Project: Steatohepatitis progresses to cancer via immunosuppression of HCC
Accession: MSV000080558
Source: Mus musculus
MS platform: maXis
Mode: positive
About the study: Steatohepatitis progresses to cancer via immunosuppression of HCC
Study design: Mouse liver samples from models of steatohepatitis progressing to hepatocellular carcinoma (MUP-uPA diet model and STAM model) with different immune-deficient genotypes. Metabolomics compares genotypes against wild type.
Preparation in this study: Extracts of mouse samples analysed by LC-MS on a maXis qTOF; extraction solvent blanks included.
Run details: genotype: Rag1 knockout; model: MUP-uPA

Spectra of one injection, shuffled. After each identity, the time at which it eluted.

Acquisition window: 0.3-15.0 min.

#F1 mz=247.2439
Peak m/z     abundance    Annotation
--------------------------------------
79.053       4            C6H7+
95.083       5
97.099       6
107.085      5            C8H11+
121.104      16           C9H13+
123.117      7            C9H15+
124.090      5
135.116      12           C10H15+
149.136      6
163.151      9            C12H19+ (loss of C6H12)
177.164      8            C13H21+ (loss of C5H10)
179.181      4            C13H23+ (loss of C5H8)
191.181      8            C14H23+ (loss of C4H8)
247.245      100          precursor
Annotation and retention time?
Ion formula C18H31+; adduct and structure open. Estimated probability 1.00. RT = 8.5 min

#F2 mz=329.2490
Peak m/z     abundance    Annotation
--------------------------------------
79.053       24
107.087      31           C8H11+
109.100      15           C8H13+
119.085      17           C9H11+
121.101      23           C9H13+
161.135      20           C12H17+
163.149      15           C12H19+
173.128      18
175.150      14           C13H19+
215.184      17
239.240      22
311.239      14           C22H31O+ (loss of H2O)
313.276      19
329.248      100          precursor
Which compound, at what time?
Ion formula C22H33O2+; adduct and structure open. Estimated probability 0.99. RT = 9.7 min

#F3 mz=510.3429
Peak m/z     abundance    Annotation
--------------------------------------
100.075      36           C5H10NO+
120.067      39           C4H10NO3+
209.137      44
319.245      36
337.255      94
413.270      94           C26H37O4+ (loss of C2H11NO3)
456.311      100          C28H42NO4+ (loss of 3 H2O)
457.307      24
474.322      94           C28H44NO5+ (loss of 2 H2O)
475.327      30
490.349      36
492.335      67           C28H46NO6+ (loss of H2O)
507.383      59
508.362      65
Annotation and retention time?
Ion formula C28H48NO7+; adduct and structure open. Estimated probability 0.91. RT = 5.1 min

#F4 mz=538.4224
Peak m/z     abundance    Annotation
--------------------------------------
81.070       4            C6H9+
86.096       5            C5H12N+
95.084       3
104.107      32           C5H14NO+
105.109      5
125.001      7            C2H6O4P+
181.025      4            C5H10O5P+
184.075      20
240.102      3
376.276      16
535.385      5
536.407      28
536.465      3
538.423      100          precursor
Annotation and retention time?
C28H61NO6P+; most likely C28H60NO6P as [M+H]+. No structure assigned. Estimated probability 0.94. RT = 9.7 min

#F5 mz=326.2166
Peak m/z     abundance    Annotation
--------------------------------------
81.069       87           C6H9+
93.046       19
95.084       26
97.097       24
98.986       19
107.086      31           C8H11+
109.099      20
121.101      72           C9H13+
122.029      100          C3H8NO2S+
135.124      26
192.105      19
205.197      40           C15H25+
288.153      21
308.205      20           C18H30NOS+ (loss of H2O)
Which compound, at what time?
Ion formula C18H32NO2S+; adduct and structure open. Estimated probability 0.96. RT = 6.2 min.
Candidates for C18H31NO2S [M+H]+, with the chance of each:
  CC(C)=CCCC(C)=CCCC(C)=CCNC(CS)C(=O)O (0.38)
  S-farnesylcysteine, CC(C)=CCCC(C)=CCCC(C)=CCSCC(N)C(=O)O (0.25)
  none of these (0.37)

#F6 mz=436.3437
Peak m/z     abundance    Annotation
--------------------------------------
145.102      10           C11H13+
197.082      38           C10H13O4+
213.165      9            C16H21+
215.179      10           C16H23+
266.285      8            C18H36N+
309.259      29           C23H33+
337.258      9            C24H33O+ (loss of C2H13NO3)
355.263      28           C24H35O2+ (loss of C2H11NO2)
356.270      11
373.274      39           C24H37O3+ (loss of C2H9NO)
401.233      10
419.246      15
419.317      100          C26H43O4+ (loss of NH3)
420.320      19
Which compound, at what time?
Ion formula C26H46NO4+; adduct and structure open. Estimated probability 1.00. RT = 8.2 min

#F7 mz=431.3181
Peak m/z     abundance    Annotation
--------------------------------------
135.087      13
145.102      11           C11H13+
183.125      11
199.152      23
201.170      16
213.163      15           C16H21+
253.197      12           C19H25+
395.253      12
395.299      15           C27H39O2+ (loss of 2 H2O)
413.309      100          C27H41O3+ (loss of H2O)
414.312      24
429.263      11
429.309      21
431.316      69           precursor
Which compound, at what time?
Ion formula C27H43O4+; adduct and structure open. Estimated probability 0.96. RT = 5.1 min

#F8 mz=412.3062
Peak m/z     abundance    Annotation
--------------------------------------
85.028       5            C4H5O2+
107.084      3
117.070      4            C9H9+
119.086      61           C9H11+
121.102      13           C9H13+
135.080      14           C9H11O+
135.115      5
147.066      4            C6H11O4+
161.139      5
191.180      9            C14H23+
252.203      3
281.138      5
410.297      5
412.306      100          precursor
What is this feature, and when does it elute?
Ion formula C23H42NO5+; adduct and structure open. Estimated probability 0.90. RT = 6.5 min

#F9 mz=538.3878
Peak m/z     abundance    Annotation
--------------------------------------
86.096       9            C5H12N+
104.107      31           C5H14NO+
124.999      11           C2H6O4P+
184.075      100
185.074      8
195.005      9            C5H8O6P+
341.307      13           C21H41O3+
367.314      13
443.258      7
535.298      29
535.359      10
536.307      28
536.405      37
538.384      89           precursor
Which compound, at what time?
[M+H]+ of LPC 19:0, C27H56NO7P (rule-based lipid annotation). RT = 9.0 min

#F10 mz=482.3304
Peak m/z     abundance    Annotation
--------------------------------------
75.025       58
92.052       33           C3H10NS+
335.191      15
337.254      13
353.200      12
428.301      17           C27H42NOS+ (loss of 3 H2O)
434.328      18           C26H44NO4+ (loss of CH4S)
446.310      58           C27H44NO2S+ (loss of 2 H2O)
447.313      15
462.303      10
464.322      100          C27H46NO3S+ (loss of H2O)
465.319      26
480.320      17
482.331      98           precursor
Which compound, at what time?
C27H48NO4S+; most likely C27H47NO4S as [M+H]+. No structure assigned. Estimated probability 0.95. RT = 5.6 min.
Candidates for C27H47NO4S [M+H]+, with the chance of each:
  CSCCNC(=O)CCC(C)C1CCC2C3C(O)C(O)C4CC(O)CCC4(C)C3CCC12C (0.26)
  CSCCNC(=O)CCC(C)C1CCC2C3C(O)CC4CC(O)CCC4(C)C3CC(O)C12C (0.11)
  CSCCNC1CCC2(C)C(C1)CC(O)C1C2CC(O)C2(C)C(C(C)CCC(=O)O)CCC12 (0.07)
  none of these (0.56)

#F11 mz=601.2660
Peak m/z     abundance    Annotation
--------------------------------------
227.116      2
243.115      2
271.145      5
285.126      5
286.125      2
299.140      100
300.144      23
301.136      4
301.158      6
303.136      19           C16H19N2O4+
304.134      3
511.201      2
601.264      11           precursor
Identity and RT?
Ion formula C33H37N4O7+; adduct and structure open. Likely class: Tetrapyrroles and derivatives. Estimated probability 0.95. RT = 5.6 min

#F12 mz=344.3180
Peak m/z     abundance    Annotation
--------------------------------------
88.075       5            C4H10NO+
252.270      2            C17H34N+ (loss of C3H8O3)
254.283      1
264.271      3            C18H34N+ (loss of C2H8O3)
268.232      1
270.282      3            C17H36NO+ (loss of C3H6O2)
282.282      23           C18H36NO+ (loss of C2H6O2)
283.284      4
300.292      36           C18H38NO2+ (loss of C2H4O)
301.295      7
308.299      1
326.307      2            C20H40NO2+ (loss of H2O)
342.369      1
344.318      100          precursor
Annotation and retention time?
C20H42NO3+; most likely C20H41NO3 as [M+H]+. No structure assigned. Estimated probability 0.74. RT = 7.4 min.
Candidates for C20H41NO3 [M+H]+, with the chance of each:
  4-(hydroxymethyl)-2-methyl-6-tetradecyl-1,3-oxazinan-5-ol, CCCCCCCCCCCCCCC1OC(C)NC(CO)C1O (0.10)
  none of these (0.90)

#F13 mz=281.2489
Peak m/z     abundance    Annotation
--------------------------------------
83.086       14           C6H11+
95.084       18           C7H11+
97.100       31           C7H13+
109.100      24           C8H13+
111.117      30           C8H15+
147.119      20           C11H15+
163.150      15           C12H19+
184.072      22
185.153      15           C11H21O2+ (loss of C7H12)
245.226      34           C18H29+ (loss of 2 H2O)
263.239      100          C18H31O+ (loss of H2O)
264.241      22
271.134      15
281.247      22           precursor
Which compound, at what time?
Ion formula C18H33O2+; adduct and structure open. Estimated probability 1.00. RT = 7.9 min

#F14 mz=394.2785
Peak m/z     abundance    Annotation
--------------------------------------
81.068       51
95.085       22           C7H11+
109.102      36           C8H13+
121.101      51           C9H13+
122.028      100          C3H8NO2S+
123.118      38           C9H15+
135.116      30           C10H15+
149.134      29           C11H17+
161.134      20           C12H17+
163.149      25           C12H19+
177.166      25           C13H21+
191.179      20           C14H23+
273.259      36           C20H33+
394.279      26           precursor
Identity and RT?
C23H40NO2S+; most likely C23H39NO2S as [M+H]+. No structure assigned. Estimated probability 0.97. RT = 7.7 min.
Candidates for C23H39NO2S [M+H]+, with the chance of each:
  S-geranylgeranyl-cysteine, CC(C)=CCCC(C)=CCCC(C)=CCCC(C)=CCSCC(N)C(=O)O (0.46)
  CC(C)=CCCC(C)=CCCC(C)=CCCC(C)=CCNC(CS)C(=O)O (0.05)
  CC(C)=CCCC(C)=CCC(C=C(C)CCC=C(C)C)SCC(N)C(=O)O (0.05)
  CC(C)=CCCC(C)=CCCC(C)=CCCC(C)=CCOC(=O)C(N)CS (0.03)
  none of these (0.41)

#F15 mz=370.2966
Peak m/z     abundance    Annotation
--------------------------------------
85.028       32           C4H5O2+
86.032       2
107.085      3            C8H11+
109.102      2            C8H13+
121.102      4            C9H13+
135.117      3            C10H15+
144.105      3
209.192      3            C14H25O+
268.264      2            C17H34NO+
311.222      4            C18H31O4+ (loss of C3H9N)
355.266      4
368.280      4
368.311      2
370.297      100          precursor
What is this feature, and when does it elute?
CAR 14:1, C21H39NO4, [M+H]+; acylcarnitine by its class-specific fragments. Double-bond position and branching are not determined. RT = 6.6 min

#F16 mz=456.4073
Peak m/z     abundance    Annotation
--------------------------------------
85.028       16           C4H5O2+
121.104      2
144.102      8            C7H14NO2+
165.098      2
188.073      2
313.317      2
377.021      2
396.183      2
397.328      2
398.336      4
399.336      2
399.358      2
454.387      2
456.407      100          precursor
Which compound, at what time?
Level 3: CAR 20:0 | C27H53NO4 | [M+H]+. RT = 9.8 min

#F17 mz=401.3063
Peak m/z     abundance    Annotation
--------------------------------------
129.090      18           C7H13O2+
145.102      20           C11H13+
147.114      15
159.118      33           C12H15+
161.135      36           C12H17+
201.166      16           C15H21+
221.152      14
241.197      15           C18H25+
337.249      32
355.270      14
383.295      100          C26H39O2+ (loss of H2O)
384.302      15
399.329      82
401.309      96           precursor
Which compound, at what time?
Ion formula C26H41O3+; adduct and structure open. Estimated probability 0.98. RT = 6.8 min.
Candidates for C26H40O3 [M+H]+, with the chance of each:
  COC(=O)C=CCC(C)C1CCC2C3CC=C4CC(O)CCC4(C)C3CCC12C (0.10)
  none of these (0.90)

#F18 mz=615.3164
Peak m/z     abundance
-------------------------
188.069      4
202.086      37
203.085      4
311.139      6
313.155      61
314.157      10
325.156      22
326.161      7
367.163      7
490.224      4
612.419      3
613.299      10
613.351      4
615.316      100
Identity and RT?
C33H44N4NaO6+; most likely C33H44N4O6 as [M+Na]+. No structure assigned. Estimated probability 0.91. RT = 5.9 min.
Candidates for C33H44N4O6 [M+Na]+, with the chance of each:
  CCC1=C(C)C(Cc2[nH]c(Cc3[nH]c(CC4NC(=O)C(CC)=C4C)c(C)c3CCC(=O)O)c(CCC(=O)O)c2C)NC1=O (0.27)
  Urobilinogen, CCC1=C(C)C(Cc2[nH]c(Cc3[nH]c(CC4NC(=O)C(C)=C4CC)c(C)c3CCC(=O)O)c(CCC(=O)O)c2C)NC1=O (0.26)
  none of these (0.47)

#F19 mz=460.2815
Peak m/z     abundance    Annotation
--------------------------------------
136.933      7
154.941      7
176.994      25
182.082      5
266.290      4
337.271      5            C19H38NaO3+
399.228      10           C19H37NaO5P+ (loss of C2H7NO)
417.239      59           C19H39NaO6P+ (loss of C2H5N)
418.241      11
436.253      7
436.761      5
446.324      7
451.218      4
460.280      100          precursor
Which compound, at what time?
Ion formula C21H44NNaO6P+; adduct and structure open. Estimated probability 0.92. RT = 7.8 min

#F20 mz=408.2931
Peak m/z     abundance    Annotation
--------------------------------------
81.069       39           C6H9+
95.086       29           C7H11+
107.086      13           C8H11+
109.101      26           C8H13+
119.018      9            C4H7O2S+
121.103      26           C9H13+
123.117      22           C9H15+
135.119      21           C10H15+
136.044      100          C4H10NO2S+
137.051      9
137.134      22           C10H17+
149.133      28           C11H17+
163.148      13           C12H19+
408.293      68           precursor
Annotation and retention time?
C24H42NO2S+; most likely C24H41NO2S as [M+H]+. No structure assigned. Estimated probability 0.94. RT = 8.2 min.
Candidates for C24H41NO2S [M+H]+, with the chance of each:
  COC(=O)C(N)CSCC=C(C)CCC=C(C)CCC=C(C)CCC=C(C)C (0.33)
  COC(=O)C(CS)NCC=C(C)CCC=C(C)CCC=C(C)CCC=C(C)C (0.05)
  COC(=O)C(N)CSC(C=C(C)CCC=C(C)C)CC=C(C)CCC=C(C)C (0.03)
  none of these (0.59)

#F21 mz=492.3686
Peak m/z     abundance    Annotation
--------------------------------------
100.076      16           C5H10NO+
104.106      11           C5H14NO+
118.085      13           C5H12NO2+
185.138      13
215.178      10
243.178      11           C17H23O+
339.270      15
456.350      100          C29H46NO3+ (loss of 2 H2O)
457.357      24
474.362      44           C29H48NO4+ (loss of H2O)
475.366      20
490.283      17
490.323      11
492.369      79           precursor
Identity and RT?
Ion formula C29H50NO5+; adduct and structure open. Estimated probability 0.99. RT = 6.3 min.
Candidates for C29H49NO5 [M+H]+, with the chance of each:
  CCC(NC(=O)CCC(C)C1CCC2C3C(O)CC4CC(O)CCC4(C)C3CCC12C)C(=O)OC (0.10)
  CC(CCC(=O)NCCCCC(=O)O)C1CCC2C3CCC4CC(O)CCC4(C)C3CC(O)C12C (in silico) (0.04)
  COC(=O)C(C)CNC(=O)CCC(C)C1CCC2C3C(O)CC4CC(O)CCC4(C)C3CCC12C (0.04)
  CCOC(=O)CCNC(=O)CCC(C)C1CCC2C3C(O)CC4CC(O)CCC4(C)C3CCC12C (0.04)
  none of these (0.78)

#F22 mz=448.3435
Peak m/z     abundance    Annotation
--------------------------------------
81.070       3            C6H9+
85.028       13           C4H5O2+
86.033       1
95.085       2            C7H11+
103.037      1
107.086      1            C8H11+
119.087      2            C9H11+
121.102      2            C9H13+
133.102      1            C10H13+
144.100      3
145.102      2            C11H13+
446.319      2
446.350      1
448.344      100          precursor
What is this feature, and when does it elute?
Ion formula C27H46NO4+; adduct and structure open. Estimated probability 0.97. RT = 7.7 min

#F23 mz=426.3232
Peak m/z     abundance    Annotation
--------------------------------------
147.119      10           C11H15+
168.140      18           C10H18NO+
196.135      59           C11H18NO2+
197.137      12
309.220      40           C22H29O+
353.249      64
354.254      17
355.263      36           C24H35O2+ (loss of H9NO3)
371.260      51
373.276      100          C24H37O3+ (loss of 2 H2O + NH3)
374.276      17
389.267      17
391.287      10           C24H39O4+ (loss of H2O + NH3)
424.281      11
Annotation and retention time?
Ion formula C24H44NO5+; adduct and structure open. Likely class: Steroids and steroid derivatives. Estimated probability 0.96. RT = 4.9 min

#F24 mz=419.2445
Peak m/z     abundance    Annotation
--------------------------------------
81.069       8            C6H9+
133.103      11           C10H13+
161.134      11           C12H17+
197.082      100          C10H13O4+
219.104      9            C13H15O3+
223.172      7            C14H23O2+
229.196      9            C17H25+
231.102      18           C14H15O3+
251.127      12           C14H19O4+
383.224      8            C24H31O4+ (loss of 2 H2O)
399.329      36
401.229      27
402.230      7
419.246      49           precursor
Identity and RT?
Ion formula C24H35O6+; adduct and structure open. Likely class: Prenol lipids. Estimated probability 1.00. RT = 8.1 min

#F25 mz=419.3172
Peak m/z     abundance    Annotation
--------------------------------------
119.087      18           C9H11+
133.101      16           C10H13+
135.118      10           C10H15+
147.117      12           C11H15+
159.118      31           C12H15+
161.134      23           C12H17+
173.135      13           C13H17+
213.165      12           C16H21+
337.256      22           C24H33O+ (loss of C2H10O3)
355.263      22           C24H35O2+ (loss of C2H8O2)
383.297      100          C26H39O2+ (loss of 2 H2O)
384.302      29
401.307      78           C26H41O3+ (loss of H2O)
402.316      17
Which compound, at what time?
C26H43O4+; most likely C26H42O4 as [M+H]+. No structure assigned. Estimated probability 0.89. RT = 6.6 min

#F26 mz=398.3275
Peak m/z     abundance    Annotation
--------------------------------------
81.071       2            C6H9+
85.027       28           C4H5O2+
86.031       2
87.034       1
121.099      1
135.116      2            C10H15+
139.111      1            C9H15O+
144.102      6            C7H14NO2+
219.212      2            C16H27+
237.225      1
283.187      1
339.253      5            C20H35O4+ (loss of C3H9N)
381.291      1
398.327      100          precursor
Annotation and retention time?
Ion formula C23H44NO4+; adduct and structure open. Estimated probability 1.00. RT = 7.4 min

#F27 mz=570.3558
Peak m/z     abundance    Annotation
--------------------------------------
86.096       8            C5H12N+
104.107      23           C5H14NO+
125.000      10           C2H6O4P+
126.023      4
158.082      4            C7H12NO3+
184.075      76
186.082      4
258.111      5
276.070      4
438.306      3            C28H40NO3+
509.268      13
516.313      8            C26H47NO7P+ (loss of C4H6)
568.341      22
570.353      100          precursor
Identity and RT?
LPC 22:5, C30H52NO7P, [M+H]+; lysophosphatidylcholine by its class-specific fragments. RT = 7.8 min

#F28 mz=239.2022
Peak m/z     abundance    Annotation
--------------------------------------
83.083       11
97.101       14           C7H13+
109.099      11
111.081      16           C7H11O+
123.118      50           C9H15+
139.114      19           C9H15O+
143.112      12
147.117      12
157.122      47           C9H17O2+ (loss of C6H10)
179.181      32           C13H23+ (loss of C2H4O2)
183.138      18           C11H19O2+ (loss of C4H8)
203.182      29           C15H23+ (loss of 2 H2O)
221.191      100          C15H25O+ (loss of H2O)
239.204      31           precursor
Annotation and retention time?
Ion formula C15H27O2+; adduct and structure open. Estimated probability 1.00. RT = 8.2 min

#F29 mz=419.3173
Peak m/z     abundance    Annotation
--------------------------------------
133.103      13           C10H13+
135.118      13           C10H15+
145.102      11           C11H13+
147.118      14           C11H15+
159.118      25           C12H15+
161.135      18           C12H17+
173.135      18           C13H17+
337.253      20           C24H33O+ (loss of C2H10O3)
355.266      20           C24H35O2+ (loss of C2H8O2)
383.297      80           C26H39O2+ (loss of 2 H2O)
384.301      23
401.306      100          C26H41O3+ (loss of H2O)
402.307      28
419.317      53           precursor
What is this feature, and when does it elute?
Level 3: related to the [M+H]+ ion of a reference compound, COC(=O)CCC(C)C1CCC2C3CC(=O)C4CC(O)CCC4(C)C3CCC12C, with +CH2 (+14.0157 Da). Formula C26H42O4, [M+H]+. The scaffold is a hypothesis. RT = 7.0 min

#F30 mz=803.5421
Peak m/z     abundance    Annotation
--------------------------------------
309.261      4            C23H33+
310.261      2
355.268      5            C24H35O2+
357.263      3
373.273      6
391.286      9
392.292      7
408.315      8
413.267      100
414.271      27
415.277      2
431.281      4
800.492      3
803.547      17           precursor
Identity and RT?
Ion formula C48H76NaO8+; adduct and structure open. Estimated probability 1.00. RT = 6.4 min

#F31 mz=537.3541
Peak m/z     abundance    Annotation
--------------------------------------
129.065      13           C5H9N2O2+
130.050      12           C5H8NO3+
147.077      30           C5H11N2O3+
225.163      5
319.243      17           C19H31N2O2+
337.253      38           C19H33N2O3+
338.255      6
483.323      40           C29H43N2O4+ (loss of 3 H2O)
484.333      15
501.332      57           C29H45N2O5+ (loss of 2 H2O)
502.337      16
519.345      48           C29H47N2O6+ (loss of H2O)
520.345      17
537.353      100          precursor
Identity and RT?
Tentative: Gln-CA (C29H48N2O7, [M+H]+), CC(CCC(=O)NC(CCC(N)=O)C(=O)O)C1CCC2C3C(O)CC4CC(O)CCC4(C)C3CC(O)C12C, or a close isomer. RT = 4.8 min

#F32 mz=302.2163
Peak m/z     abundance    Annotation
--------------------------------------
95.085       40           C7H11+
109.101      29           C8H13+
111.119      20           C8H15+
123.118      30           C9H15+
141.099      31
147.120      25           C8H19S+
165.166      100          C12H21+
189.164      57           C14H21+
207.178      44
225.187      30           C14H25O2+ (loss of C2H7NS)
285.190      98           C16H29O2S+ (loss of NH3)
286.192      36
287.184      26
302.220      36           precursor
Identity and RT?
Ion formula C16H32NO2S+; adduct and structure open. Estimated probability 0.97. RT = 6.0 min
